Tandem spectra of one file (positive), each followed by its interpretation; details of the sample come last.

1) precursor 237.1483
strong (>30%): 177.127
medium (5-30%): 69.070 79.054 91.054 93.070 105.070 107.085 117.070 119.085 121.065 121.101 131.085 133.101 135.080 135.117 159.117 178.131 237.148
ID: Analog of Jasmonic acid (CCC=CCC1C(=O)CCC1CC(=O)O); mass difference +26.0157, +C2H2. Formula C14H20O3, [M+H]+. The link is tentative. Retention time: 286 s.

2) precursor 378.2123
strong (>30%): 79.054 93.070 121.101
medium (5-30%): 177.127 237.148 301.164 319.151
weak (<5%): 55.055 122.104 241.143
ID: Ion C17H32NO8+, likely [M+NH4]+ of C17H28O8; structure open. Confidence 0.99. Retention time: 288 s.
Chance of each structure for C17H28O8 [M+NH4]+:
  4,6,8-triacetyloxynonan-2-yl acetate, CC(=O)OC(C)CC(CC(CC(C)OC(C)=O)OC(C)=O)OC(C)=O (0.21)
  [5-acetyloxy-3,3-bis(2-acetyloxyethyl)pentyl] acetate, CC(=O)OCCC(CCOC(C)=O)(CCOC(C)=O)CCOC(C)=O (0.14)
  [(2R,3R,4R,5S)-3,4,5-triacetyloxynonan-2-yl] acetate, CCCCC(OC(C)=O)C(OC(C)=O)C(OC(C)=O)C(C)OC(C)=O (0.06)
  none of these (0.59)

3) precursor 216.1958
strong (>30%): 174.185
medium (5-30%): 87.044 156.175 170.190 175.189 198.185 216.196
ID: Ion C12H26NO2+, likely [M+H]+ of C12H25NO2; structure open. Confidence 1.00. Retention time: 282 s.
Chance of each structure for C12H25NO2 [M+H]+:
  CCCCCCCCN(CCO)C(C)=O (in silico) (0.20)
  none of these (0.80)

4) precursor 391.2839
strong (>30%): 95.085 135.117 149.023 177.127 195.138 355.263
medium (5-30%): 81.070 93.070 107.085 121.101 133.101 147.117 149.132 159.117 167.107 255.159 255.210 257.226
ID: Ion formula C24H39O4+; adduct and structure open. Confidence 0.99. Retention time: 284 s.

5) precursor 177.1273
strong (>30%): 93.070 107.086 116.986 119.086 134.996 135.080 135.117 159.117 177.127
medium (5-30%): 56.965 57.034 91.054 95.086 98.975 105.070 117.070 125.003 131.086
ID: Ion formula C12H17O+; adduct and structure open. Confidence 1.00. Retention time: 286 s.

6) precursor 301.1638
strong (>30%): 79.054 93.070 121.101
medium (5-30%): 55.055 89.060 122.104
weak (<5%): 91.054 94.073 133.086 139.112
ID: Ion C15H25O6+, likely [M+H]+ of C15H24O6; structure open. Confidence 0.90. Retention time: 288 s.

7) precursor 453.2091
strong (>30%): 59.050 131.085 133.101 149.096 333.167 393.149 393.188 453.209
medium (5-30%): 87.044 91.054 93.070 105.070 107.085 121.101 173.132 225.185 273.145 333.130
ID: Ion C21H34NaO9+, likely [M+Na]+ of C21H34O9; structure open. Confidence 0.93. Retention time: 287 s.

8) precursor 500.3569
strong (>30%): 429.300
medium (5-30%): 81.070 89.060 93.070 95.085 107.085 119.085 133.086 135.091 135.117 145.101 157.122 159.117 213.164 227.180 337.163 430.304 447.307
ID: Ion C27H50NO7+, likely [M+NH4]+ of C27H46O7; structure open. Confidence 0.96. Retention time: 286 s.

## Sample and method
Species: Homo sapiens
MS platform: Q Exactive
Study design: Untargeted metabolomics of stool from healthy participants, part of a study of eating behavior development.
Extract: ethanol-water (9:1)
Material: stool
Clinical group: healthy
Method: C18 RP-UHPLC, Q Exactive, positive mode
Title: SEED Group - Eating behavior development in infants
